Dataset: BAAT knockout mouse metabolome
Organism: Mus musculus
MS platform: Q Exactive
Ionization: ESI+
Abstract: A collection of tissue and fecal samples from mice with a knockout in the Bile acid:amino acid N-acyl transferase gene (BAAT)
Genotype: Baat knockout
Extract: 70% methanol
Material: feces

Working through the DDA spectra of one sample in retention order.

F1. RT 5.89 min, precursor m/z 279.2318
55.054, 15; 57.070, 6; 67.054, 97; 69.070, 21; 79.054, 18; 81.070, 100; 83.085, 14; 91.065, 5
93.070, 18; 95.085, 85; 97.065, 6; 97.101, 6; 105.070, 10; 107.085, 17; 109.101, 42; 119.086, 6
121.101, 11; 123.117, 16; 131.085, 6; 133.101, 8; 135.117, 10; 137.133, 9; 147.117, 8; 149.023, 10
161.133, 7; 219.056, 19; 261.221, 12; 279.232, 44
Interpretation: Ion formula C18H31O2+; adduct and structure open. Class: Fatty Acyls. Possibly formed in the source.
Fragment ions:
279.232 C18H31O2+ precursor
261.221 C18H29O+
161.133 C12H17+
147.117 C11H15+
137.133 C10H17+
135.117 C10H15+
133.101 C10H13+
131.085 C10H11+
123.117 C9H15+
121.101 C9H13+
119.086 C9H11+
109.101 C8H13+
107.085 C8H11+
105.070 C8H9+
97.101 C7H13+
97.065 C6H9O+
95.085 C7H11+
93.070 C7H9+
83.085 C6H11+
81.070 C6H9+
79.054 C6H7+
69.070 C5H9+
67.054 C5H7+
57.070 C4H9+
55.054 C4H7+

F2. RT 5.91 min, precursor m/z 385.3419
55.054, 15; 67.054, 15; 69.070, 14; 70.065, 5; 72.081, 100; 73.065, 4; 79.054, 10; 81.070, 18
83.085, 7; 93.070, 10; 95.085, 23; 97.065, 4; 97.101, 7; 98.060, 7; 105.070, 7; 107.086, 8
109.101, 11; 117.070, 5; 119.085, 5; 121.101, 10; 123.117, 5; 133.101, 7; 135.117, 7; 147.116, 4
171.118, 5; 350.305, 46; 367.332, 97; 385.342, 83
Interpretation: Ion C22H45N2O3+, likely [M+H]+ of C22H44N2O3; structure open. Class: Fatty Acyls.
Fragment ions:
385.342 C22H45N2O3+ precursor
367.332 C22H43N2O2+
350.305 C22H40NO2+
135.117 C10H15+
133.101 C10H13+
123.117 C9H15+
121.101 C9H13+
119.085 C9H11+
117.070 C9H9+
109.101 C8H13+
107.086 C8H11+
105.070 C8H9+
98.060 C5H8NO+
97.101 C7H13+
97.065 C6H9O+
95.085 C7H11+
93.070 C7H9+
83.085 C6H11+
81.070 C6H9+
79.054 C6H7+
72.081 C4H10N+
70.065 C4H8N+
69.070 C5H9+
67.054 C5H7+
55.054 C4H7+

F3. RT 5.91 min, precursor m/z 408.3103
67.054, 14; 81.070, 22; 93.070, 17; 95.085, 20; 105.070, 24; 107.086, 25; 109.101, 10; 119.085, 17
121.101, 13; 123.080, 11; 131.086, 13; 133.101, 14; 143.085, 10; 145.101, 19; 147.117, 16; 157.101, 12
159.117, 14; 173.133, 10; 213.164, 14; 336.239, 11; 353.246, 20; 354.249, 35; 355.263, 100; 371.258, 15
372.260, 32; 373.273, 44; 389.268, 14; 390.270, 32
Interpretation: Ion formula C24H42NO4+; adduct and structure open. Class: Steroids and steroid derivatives.
Candidates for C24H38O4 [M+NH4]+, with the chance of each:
Apocholic acid, CC(CCC(=O)O)C1CCC2=C3CCC4CC(O)CCC4(C)C3CC(O)C21C: 37%
7alpha-hydroxy-3-oxo-5beta-cholan-24-oate, CC(CCC(=O)O)C1CCC2C3C(O)CC4CC(=O)CCC4(C)C3CCC12C: 7%
other: 56%
Fragment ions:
373.273 C24H37O3+
355.263 C24H35O2+
213.164 C16H21+
173.133 C13H17+
159.117 C12H15+
157.101 C12H13+
147.117 C11H15+
145.101 C11H13+
143.085 C11H11+
133.101 C10H13+
131.086 C10H11+
123.080 C8H11O+
121.101 C9H13+
119.085 C9H11+
109.101 C8H13+
107.086 C8H11+
105.070 C8H9+
95.085 C7H11+
93.070 C7H9+
81.070 C6H9+
67.054 C5H7+

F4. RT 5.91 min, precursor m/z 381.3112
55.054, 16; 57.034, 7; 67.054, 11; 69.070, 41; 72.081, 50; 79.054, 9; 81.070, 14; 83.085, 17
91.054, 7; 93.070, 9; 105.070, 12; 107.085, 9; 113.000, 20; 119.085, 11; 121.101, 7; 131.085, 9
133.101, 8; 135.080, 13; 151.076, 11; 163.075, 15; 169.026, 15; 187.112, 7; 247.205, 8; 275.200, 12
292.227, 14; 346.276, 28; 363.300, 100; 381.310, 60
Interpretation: Best ion formula, uncertain: C22H41N2O3+.
Fragment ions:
381.310 C22H41N2O3+ precursor
363.300 C22H39N2O2+
292.227 C18H30NO2+
247.205 C17H27O+
187.112 C13H15O+
163.075 C10H11O2+
151.076 C9H11O2+
135.080 C9H11O+
133.101 C10H13+
131.085 C10H11+
121.101 C9H13+
119.085 C9H11+
107.085 C8H11+
105.070 C8H9+
93.070 C7H9+
91.054 C7H7+
83.085 C6H11+
81.070 C6H9+
79.054 C6H7+
72.081 C4H10N+
69.070 C5H9+
67.054 C5H7+
57.034 C3H5O+
55.054 C4H7+

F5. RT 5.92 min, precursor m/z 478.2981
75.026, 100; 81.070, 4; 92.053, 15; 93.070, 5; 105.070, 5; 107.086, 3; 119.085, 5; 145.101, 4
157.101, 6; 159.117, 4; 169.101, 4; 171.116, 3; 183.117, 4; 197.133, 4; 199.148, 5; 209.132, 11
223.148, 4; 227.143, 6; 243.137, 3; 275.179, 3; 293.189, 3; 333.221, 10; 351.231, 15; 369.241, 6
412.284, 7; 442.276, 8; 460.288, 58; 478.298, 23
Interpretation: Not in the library, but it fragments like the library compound (CSCCNC1CCC2(C)C(C1)CC(O)C1C2CC(O)C2(C)C(C(C)CCC(=O)O)CCC12) offset by -4.0313 = -H4. (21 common, 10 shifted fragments) Ion C27H44NO4S+, neutral C27H43NO4S. Most simply four fewer hydrogens (two more double bonds or rings), position undetermined. The scaffold is a hypothesis.
Fragment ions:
478.298 C27H44NO4S+ precursor
460.288 C27H42NO3S+
442.276 C27H40NO2S+
351.231 C24H31O2+
333.221 C24H29O+
227.143 C16H19O+
223.148 C17H19+
209.132 C16H17+
199.148 C15H19+
197.133 C15H17+
183.117 C14H15+
171.116 C13H15+
169.101 C13H13+
159.117 C12H15+
157.101 C12H13+
145.101 C11H13+
119.085 C9H11+
107.086 C8H11+
105.070 C8H9+
93.070 C7H9+
92.053 C3H10NS+
81.070 C6H9+
75.026 C3H7S+

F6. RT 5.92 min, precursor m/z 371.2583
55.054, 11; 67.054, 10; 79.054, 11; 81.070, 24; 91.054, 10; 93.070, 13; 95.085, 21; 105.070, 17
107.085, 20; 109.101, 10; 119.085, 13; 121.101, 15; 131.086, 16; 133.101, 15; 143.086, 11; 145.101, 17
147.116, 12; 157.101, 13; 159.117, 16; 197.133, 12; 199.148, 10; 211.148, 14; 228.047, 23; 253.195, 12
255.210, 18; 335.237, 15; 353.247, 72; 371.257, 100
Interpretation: Ion formula C24H35O3+; adduct and structure open. Class: Steroids and steroid derivatives. Possibly formed in the source.
Fragment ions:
371.257 C24H35O3+ precursor
353.247 C24H33O2+
335.237 C24H31O+
253.195 C19H25+
211.148 C16H19+
199.148 C15H19+
197.133 C15H17+
159.117 C12H15+
157.101 C12H13+
147.116 C11H15+
145.101 C11H13+
143.086 C11H11+
133.101 C10H13+
131.086 C10H11+
121.101 C9H13+
119.085 C9H11+
109.101 C8H13+
107.085 C8H11+
105.070 C8H9+
95.085 C7H11+
93.070 C7H9+
91.054 C7H7+
81.070 C6H9+
79.054 C6H7+
67.054 C5H7+
55.054 C4H7+

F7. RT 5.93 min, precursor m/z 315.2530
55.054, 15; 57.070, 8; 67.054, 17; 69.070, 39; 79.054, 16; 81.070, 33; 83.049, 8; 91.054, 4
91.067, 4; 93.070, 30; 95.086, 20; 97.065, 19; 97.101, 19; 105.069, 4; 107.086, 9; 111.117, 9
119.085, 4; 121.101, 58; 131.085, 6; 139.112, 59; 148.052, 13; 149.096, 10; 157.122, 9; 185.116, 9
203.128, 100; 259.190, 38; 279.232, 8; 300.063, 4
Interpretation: Dibutyl sebacate, C18H34O4, [M+H]+, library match (level 2). SMILES C(CCCCCCC(=O)OCCCC)CC(=O)OCCCC. Compound class: Lipids and lipid-like molecules > Fatty Acyls.
Fragment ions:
259.190 C14H27O4+ (piece *OC(=O)CCCCCCCCC(=O)OCCCC)
203.128 C10H19O4+
185.116 C10H17O3+
157.122 C9H17O2+ (piece *CCCCC(=O)OCCCC)
149.096 C10H13O+
139.112 C9H15O+
131.085 C10H11+
121.101 C9H13+
119.085 C9H11+
111.117 C8H15+
107.086 C8H11+
105.069 C8H9+
97.101 C7H13+
97.065 C6H9O+
95.086 C7H11+
93.070 C7H9+
91.054 C7H7+
83.049 C5H7O+
81.070 C6H9+
79.054 C6H7+
69.070 C5H9+
67.054 C5H7+
57.070 C4H9+ (piece *CCCC)
55.054 C4H7+

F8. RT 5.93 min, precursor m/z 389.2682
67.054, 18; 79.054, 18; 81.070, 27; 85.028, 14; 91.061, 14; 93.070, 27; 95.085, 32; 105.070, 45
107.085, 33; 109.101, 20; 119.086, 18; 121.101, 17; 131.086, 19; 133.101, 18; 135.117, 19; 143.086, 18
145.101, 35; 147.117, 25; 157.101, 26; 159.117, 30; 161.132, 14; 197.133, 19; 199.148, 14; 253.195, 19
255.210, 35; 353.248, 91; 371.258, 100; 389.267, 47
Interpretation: Ion formula C24H37O4+; adduct and structure open. Class: Steroids and steroid derivatives. Possibly formed in the source.
Fragment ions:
389.267 C24H37O4+ precursor
371.258 C24H35O3+
353.248 C24H33O2+
255.210 C19H27+
253.195 C19H25+
199.148 C15H19+
197.133 C15H17+
161.132 C12H17+
159.117 C12H15+
157.101 C12H13+
147.117 C11H15+
145.101 C11H13+
143.086 C11H11+
135.117 C10H15+
133.101 C10H13+
131.086 C10H11+
121.101 C9H13+
119.086 C9H11+
109.101 C8H13+
107.085 C8H11+
105.070 C8H9+
95.085 C7H11+
93.070 C7H9+
85.028 C4H5O2+
81.070 C6H9+
79.054 C6H7+
67.054 C5H7+

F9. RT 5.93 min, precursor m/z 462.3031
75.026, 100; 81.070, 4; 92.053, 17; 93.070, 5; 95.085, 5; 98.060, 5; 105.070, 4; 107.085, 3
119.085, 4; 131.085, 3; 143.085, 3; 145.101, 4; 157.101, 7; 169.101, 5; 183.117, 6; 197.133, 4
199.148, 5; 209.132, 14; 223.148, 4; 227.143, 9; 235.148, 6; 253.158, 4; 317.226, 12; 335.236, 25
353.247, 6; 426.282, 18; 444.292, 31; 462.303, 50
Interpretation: Best ion formula, uncertain: C27H44NO3S+. Possibly formed in the source.
Fragment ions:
462.303 C27H44NO3S+ precursor
444.292 C27H42NO2S+
426.282 C27H40NOS+
353.247 C24H33O2+
335.236 C24H31O+
317.226 C24H29+
235.148 C18H19+
227.143 C16H19O+
209.132 C16H17+
199.148 C15H19+
183.117 C14H15+
169.101 C13H13+
157.101 C12H13+
105.070 C8H9+
98.060 C5H8NO+
95.085 C7H11+
93.070 C7H9+
92.053 C3H10NS+
75.026 C3H7S+

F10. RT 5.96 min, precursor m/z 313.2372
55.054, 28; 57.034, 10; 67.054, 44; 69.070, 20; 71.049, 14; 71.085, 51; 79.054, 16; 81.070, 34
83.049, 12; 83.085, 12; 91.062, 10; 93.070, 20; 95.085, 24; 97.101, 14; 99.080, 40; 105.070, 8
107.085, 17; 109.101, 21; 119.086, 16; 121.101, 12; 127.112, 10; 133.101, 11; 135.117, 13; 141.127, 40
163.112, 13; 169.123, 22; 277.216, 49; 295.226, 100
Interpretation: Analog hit: 8-hydroxy-8-(3-octyloxiran-2-yl)octanoic acid | CCCCCCCCC1OC1C(O)CCCCCCC(=O)O | [M+H-H2O]+ | delta +15.9949 | +O. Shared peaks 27, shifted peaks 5. That gives C18H33O4+. The scaffold is a hypothesis.
Fragment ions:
295.226 C18H31O3+
277.216 C18H29O2+
163.112 C11H15O+
141.127 C9H17O+
135.117 C10H15+
121.101 C9H13+
119.086 C9H11+
109.101 C8H13+
107.085 C8H11+
105.070 C8H9+
99.080 C6H11O+
97.101 C7H13+
95.085 C7H11+
93.070 C7H9+
83.085 C6H11+
83.049 C5H7O+
81.070 C6H9+
79.054 C6H7+
71.085 C5H11+
71.049 C4H7O+
69.070 C5H9+
67.054 C5H7+
55.054 C4H7+

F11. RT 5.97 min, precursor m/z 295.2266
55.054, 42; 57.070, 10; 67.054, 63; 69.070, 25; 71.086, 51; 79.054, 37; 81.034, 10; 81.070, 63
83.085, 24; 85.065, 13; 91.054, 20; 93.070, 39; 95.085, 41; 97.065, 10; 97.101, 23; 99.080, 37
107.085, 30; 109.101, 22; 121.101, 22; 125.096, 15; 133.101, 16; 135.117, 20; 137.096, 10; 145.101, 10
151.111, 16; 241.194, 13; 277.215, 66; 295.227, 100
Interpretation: Ion formula C18H31O3+; adduct and structure open.
Fragment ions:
295.227 C18H31O3+ precursor
277.215 C18H29O2+
241.194 C18H25+
151.111 C10H15O+
145.101 C11H13+
137.096 C9H13O+
135.117 C10H15+
133.101 C10H13+
125.096 C8H13O+
121.101 C9H13+
109.101 C8H13+
107.085 C8H11+
99.080 C6H11O+
97.101 C7H13+
97.065 C6H9O+
95.085 C7H11+
93.070 C7H9+
91.054 C7H7+
85.065 C5H9O+
83.085 C6H11+
81.070 C6H9+
81.034 C5H5O+
79.054 C6H7+
71.086 C5H11+
69.070 C5H9+
67.054 C5H7+
57.070 C4H9+
55.054 C4H7+

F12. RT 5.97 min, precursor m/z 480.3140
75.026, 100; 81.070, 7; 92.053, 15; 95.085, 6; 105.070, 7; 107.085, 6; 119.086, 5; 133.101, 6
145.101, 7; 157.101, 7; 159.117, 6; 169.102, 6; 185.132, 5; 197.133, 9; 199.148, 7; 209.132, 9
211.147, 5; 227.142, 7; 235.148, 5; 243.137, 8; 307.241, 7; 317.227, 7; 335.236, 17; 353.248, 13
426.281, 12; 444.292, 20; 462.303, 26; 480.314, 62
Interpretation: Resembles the [M+H]+ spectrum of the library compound (CSCCNC1CCC2(C)C(C1)CC(O)C1C2CC(O)C2(C)C(C(C)CCC(=O)O)CCC12, m/z 482.3299); the precursor differs by -H2. (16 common, 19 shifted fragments) Likely C27H45NO4S, observed as [M+H]+. Reads as two fewer hydrogens (one more ring or double bond). The scaffold is a hypothesis.
Fragment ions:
480.314 C27H46NO4S+ precursor
462.303 C27H44NO3S+
444.292 C27H42NO2S+
353.248 C24H33O2+
335.236 C24H31O+
317.227 C24H29+
243.137 C16H19O2+
227.142 C16H19O+
211.147 C16H19+
209.132 C16H17+
199.148 C15H19+
197.133 C15H17+
185.132 C14H17+
169.102 C13H13+
159.117 C12H15+
157.101 C12H13+
145.101 C11H13+
133.101 C10H13+
119.086 C9H11+
107.085 C8H11+
105.070 C8H9+
95.085 C7H11+
92.053 C3H10NS+
81.070 C6H9+
75.026 C3H7S+

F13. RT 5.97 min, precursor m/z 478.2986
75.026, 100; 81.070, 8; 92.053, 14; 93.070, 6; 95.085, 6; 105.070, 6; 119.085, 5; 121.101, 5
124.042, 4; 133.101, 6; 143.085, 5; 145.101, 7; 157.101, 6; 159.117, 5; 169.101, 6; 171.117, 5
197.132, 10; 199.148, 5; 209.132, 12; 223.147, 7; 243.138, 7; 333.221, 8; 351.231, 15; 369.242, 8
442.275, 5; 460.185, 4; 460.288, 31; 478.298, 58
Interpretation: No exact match. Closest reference: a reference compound, CSCCNC1CCC2(C)C(C1)CC(O)C1C2CC(O)C2(C)C(C(C)CCC(=O)O)CCC12 ([M+H]+ 482.3299), shifted by -4.0313 (-H4). 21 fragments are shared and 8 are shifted. Likely C27H43NO4S, observed as [M+H]+. Suggests four fewer hydrogens (two more double bonds or rings). Treat the relationship as a lead only.
Fragment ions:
478.298 C27H44NO4S+ precursor
460.288 C27H42NO3S+
351.231 C24H31O2+
333.221 C24H29O+
223.147 C17H19+
209.132 C16H17+
199.148 C15H19+
197.132 C15H17+
171.117 C13H15+
169.101 C13H13+
159.117 C12H15+
157.101 C12H13+
145.101 C11H13+
143.085 C11H11+
133.101 C10H13+
121.101 C9H13+
119.085 C9H11+
105.070 C8H9+
95.085 C7H11+
93.070 C7H9+
92.053 C3H10NS+
81.070 C6H9+
75.026 C3H7S+

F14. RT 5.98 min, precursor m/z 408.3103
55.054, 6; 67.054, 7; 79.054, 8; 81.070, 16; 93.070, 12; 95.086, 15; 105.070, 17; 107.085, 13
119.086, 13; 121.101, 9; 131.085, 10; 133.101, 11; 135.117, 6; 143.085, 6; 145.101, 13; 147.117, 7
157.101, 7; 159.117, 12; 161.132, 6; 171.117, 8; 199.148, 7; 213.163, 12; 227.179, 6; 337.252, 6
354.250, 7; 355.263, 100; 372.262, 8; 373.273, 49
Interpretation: Ion formula C24H42NO4+; adduct and structure open. Class: Steroids and steroid derivatives.
Candidates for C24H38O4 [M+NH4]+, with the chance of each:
Apocholic acid, CC(CCC(=O)O)C1CCC2=C3CCC4CC(O)CCC4(C)C3CC(O)C21C: 37%
7alpha-hydroxy-3-oxo-5beta-cholan-24-oate, CC(CCC(=O)O)C1CCC2C3C(O)CC4CC(=O)CCC4(C)C3CCC12C: 7%
other: 56%
Fragment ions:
373.273 C24H37O3+
355.263 C24H35O2+
337.252 C24H33O+
213.163 C16H21+
199.148 C15H19+
171.117 C13H15+
161.132 C12H17+
159.117 C12H15+
157.101 C12H13+
147.117 C11H15+
145.101 C11H13+
143.085 C11H11+
135.117 C10H15+
133.101 C10H13+
131.085 C10H11+
121.101 C9H13+
119.086 C9H11+
107.085 C8H11+
105.070 C8H9+
95.086 C7H11+
93.070 C7H9+
81.070 C6H9+
79.054 C6H7+
67.054 C5H7+
55.054 C4H7+

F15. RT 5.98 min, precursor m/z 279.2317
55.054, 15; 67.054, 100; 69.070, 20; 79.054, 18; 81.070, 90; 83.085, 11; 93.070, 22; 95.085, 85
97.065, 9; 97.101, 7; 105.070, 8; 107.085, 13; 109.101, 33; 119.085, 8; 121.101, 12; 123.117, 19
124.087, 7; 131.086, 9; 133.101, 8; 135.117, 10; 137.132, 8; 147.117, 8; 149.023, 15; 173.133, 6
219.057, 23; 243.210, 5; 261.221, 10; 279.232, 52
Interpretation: Ion formula C18H31O2+; adduct and structure open. Class: Fatty Acyls. Possibly formed in the source.
Fragment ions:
279.232 C18H31O2+ precursor
261.221 C18H29O+
243.210 C18H27+
147.117 C11H15+
137.132 C10H17+
135.117 C10H15+
133.101 C10H13+
131.086 C10H11+
123.117 C9H15+
121.101 C9H13+
119.085 C9H11+
109.101 C8H13+
107.085 C8H11+
105.070 C8H9+
97.101 C7H13+
97.065 C6H9O+
95.085 C7H11+
93.070 C7H9+
83.085 C6H11+
81.070 C6H9+
79.054 C6H7+
69.070 C5H9+
67.054 C5H7+
55.054 C4H7+

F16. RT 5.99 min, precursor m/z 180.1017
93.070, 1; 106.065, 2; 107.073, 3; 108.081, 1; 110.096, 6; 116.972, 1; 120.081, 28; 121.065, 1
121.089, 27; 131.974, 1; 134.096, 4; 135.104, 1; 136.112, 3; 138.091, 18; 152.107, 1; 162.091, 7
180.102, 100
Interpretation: Ion formula C10H14NO2+; adduct and structure open. Class: Pyridines and derivatives.
Fragment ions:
180.102 C10H14NO2+ precursor
162.091 C10H12NO+
138.091 C8H12NO+
136.112 C9H14N+
134.096 C9H12N+
121.089 C8H11N+•
120.081 C8H10N+
110.096 C7H12N+
108.081 C7H10N+
107.073 C7H9N+•
106.065 C7H8N+

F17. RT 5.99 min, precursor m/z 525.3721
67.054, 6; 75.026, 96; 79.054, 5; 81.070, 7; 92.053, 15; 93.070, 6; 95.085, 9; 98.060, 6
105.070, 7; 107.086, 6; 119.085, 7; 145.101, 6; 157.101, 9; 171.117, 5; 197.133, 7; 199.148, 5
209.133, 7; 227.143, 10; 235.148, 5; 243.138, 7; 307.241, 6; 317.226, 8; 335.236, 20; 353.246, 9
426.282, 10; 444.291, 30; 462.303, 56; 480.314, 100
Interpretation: Precursor ion composition C29H53N2O4S+; no structure assigned.
Fragment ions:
480.314 C27H46NO4S+
462.303 C27H44NO3S+
426.282 C27H40NOS+
353.246 C16H37N2O4S+
335.236 C16H35N2O3S+
317.226 C16H33N2O2S+
307.241 C15H35N2O2S+
243.138 C16H19O2+
227.143 C16H19O+
199.148 C15H19+
197.133 C15H17+
171.117 C13H15+
157.101 C12H13+
145.101 C11H13+
119.085 C9H11+
107.086 C8H11+
105.070 C8H9+
98.060 C5H8NO+
95.085 C7H11+
93.070 C7H9+
92.053 C3H10NS+
81.070 C6H9+
79.054 C6H7+
75.026 C3H7S+
67.054 C5H7+

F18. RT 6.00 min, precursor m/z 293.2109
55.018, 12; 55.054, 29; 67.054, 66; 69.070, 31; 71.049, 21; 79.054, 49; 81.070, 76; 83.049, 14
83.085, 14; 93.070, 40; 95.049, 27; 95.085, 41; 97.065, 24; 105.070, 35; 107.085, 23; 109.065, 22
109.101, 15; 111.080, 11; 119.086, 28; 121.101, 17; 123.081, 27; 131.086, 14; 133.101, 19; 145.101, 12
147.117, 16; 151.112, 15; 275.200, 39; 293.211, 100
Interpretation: Ion formula C18H29O3+; adduct and structure open. Class: Fatty Acyls.
Fragment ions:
293.211 C18H29O3+ precursor
275.200 C18H27O2+
151.112 C10H15O+
147.117 C11H15+
145.101 C11H13+
133.101 C10H13+
131.086 C10H11+
123.081 C8H11O+
121.101 C9H13+
119.086 C9H11+
111.080 C7H11O+
109.101 C8H13+
109.065 C7H9O+
107.085 C8H11+
105.070 C8H9+
97.065 C6H9O+
95.085 C7H11+
95.049 C6H7O+
93.070 C7H9+
83.085 C6H11+
83.049 C5H7O+
81.070 C6H9+
79.054 C6H7+
71.049 C4H7O+
69.070 C5H9+
67.054 C5H7+
55.054 C4H7+
55.018 C3H3O+

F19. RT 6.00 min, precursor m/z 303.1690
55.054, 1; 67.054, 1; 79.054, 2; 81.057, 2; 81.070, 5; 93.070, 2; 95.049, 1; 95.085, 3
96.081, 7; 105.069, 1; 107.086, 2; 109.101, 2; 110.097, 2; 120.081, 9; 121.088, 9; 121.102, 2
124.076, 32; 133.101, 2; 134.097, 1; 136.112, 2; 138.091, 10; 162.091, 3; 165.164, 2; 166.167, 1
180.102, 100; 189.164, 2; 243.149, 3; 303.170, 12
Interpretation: Ion formula C17H23N2O3+; adduct and structure open.
Fragment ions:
303.170 C17H23N2O3+ precursor
180.102 C10H14NO2+
138.091 C8H12NO+
124.076 C7H10NO+
120.081 C8H10N+
96.081 C6H10N+
81.070 C6H9+

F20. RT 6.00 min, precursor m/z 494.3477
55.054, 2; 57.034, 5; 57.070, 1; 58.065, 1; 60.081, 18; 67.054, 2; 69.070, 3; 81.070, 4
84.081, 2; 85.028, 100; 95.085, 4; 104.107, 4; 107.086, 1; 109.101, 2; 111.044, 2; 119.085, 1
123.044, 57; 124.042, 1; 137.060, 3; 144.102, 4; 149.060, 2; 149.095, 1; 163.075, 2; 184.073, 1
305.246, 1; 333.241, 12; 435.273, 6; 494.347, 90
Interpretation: Fragments are those of a acylcarnitine. Mass fits CAR 21:4;O2, C28H47NO6, as [M+H]+.
Fragment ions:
494.347 C28H48NO6+ precursor
435.273 C25H39O6+
333.241 C21H33O3+
144.102 C7H14NO2+
123.044 C7H7O2+
104.107 C5H14NO+
85.028 C4H5O2+
81.070 C6H9+
60.081 C3H10N+
57.034 C3H5O+

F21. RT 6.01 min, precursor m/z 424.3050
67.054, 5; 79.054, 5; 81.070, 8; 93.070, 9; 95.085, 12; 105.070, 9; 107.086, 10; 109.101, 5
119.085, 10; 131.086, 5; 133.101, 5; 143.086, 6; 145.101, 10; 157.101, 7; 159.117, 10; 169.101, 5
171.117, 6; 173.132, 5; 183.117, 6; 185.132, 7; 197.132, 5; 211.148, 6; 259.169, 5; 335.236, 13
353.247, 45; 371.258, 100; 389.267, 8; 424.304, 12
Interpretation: [M+NH4]+ of 3-Dehydrocholic acid (C24H38O5); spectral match. CC(CCC(=O)O)C1CCC2C3C(O)CC4CC(=O)CCC4(C)C3CC(O)C12C. Compound class: Steroids and steroid derivatives.
Fragment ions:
424.304 C24H42NO5+ precursor
371.258 C24H35O3+
353.247 C24H33O2+
335.236 C24H31O+
211.148 C16H19+
197.132 C15H17+
185.132 C14H17+
183.117 C14H15+
173.132 C13H17+
171.117 C13H15+
169.101 C13H13+
159.117 C12H15+
157.101 C12H13+
145.101 C11H13+
143.086 C11H11+
133.101 C10H13+
131.086 C10H11+
119.085 C9H11+
107.086 C8H11+
105.070 C8H9+
95.085 C7H11+
93.070 C7H9+
81.070 C6H9+
79.054 C6H7+
67.054 C5H7+

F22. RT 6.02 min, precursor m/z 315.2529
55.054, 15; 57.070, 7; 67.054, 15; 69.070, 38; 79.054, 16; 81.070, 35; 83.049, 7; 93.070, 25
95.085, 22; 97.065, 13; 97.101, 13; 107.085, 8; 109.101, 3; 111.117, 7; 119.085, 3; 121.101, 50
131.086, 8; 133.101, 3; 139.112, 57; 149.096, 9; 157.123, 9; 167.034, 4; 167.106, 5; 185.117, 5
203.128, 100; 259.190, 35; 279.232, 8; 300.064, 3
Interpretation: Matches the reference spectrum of Dibutyl sebacate. Formula C18H34O4, ion [M+H]+, structure CCCCOC(=O)CCCCCCCCC(=O)OCCCC. Class: Fatty Acyls.
Fragment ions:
259.190 C14H27O4+ (piece *OC(=O)CCCCCCCCC(=O)OCCCC)
203.128 C10H19O4+
185.117 C10H17O3+
167.106 C10H15O2+
157.123 C9H17O2+ (piece *CCCCC(=O)OCCCC)
149.096 C10H13O+
139.112 C9H15O+
131.086 C10H11+
121.101 C9H13+
119.085 C9H11+
111.117 C8H15+
109.101 C8H13+
107.085 C8H11+
97.101 C7H13+
97.065 C6H9O+
95.085 C7H11+
93.070 C7H9+
83.049 C5H7O+
81.070 C6H9+
79.054 C6H7+
69.070 C5H9+
67.054 C5H7+
57.070 C4H9+ (piece *CCCC)
55.054 C4H7+
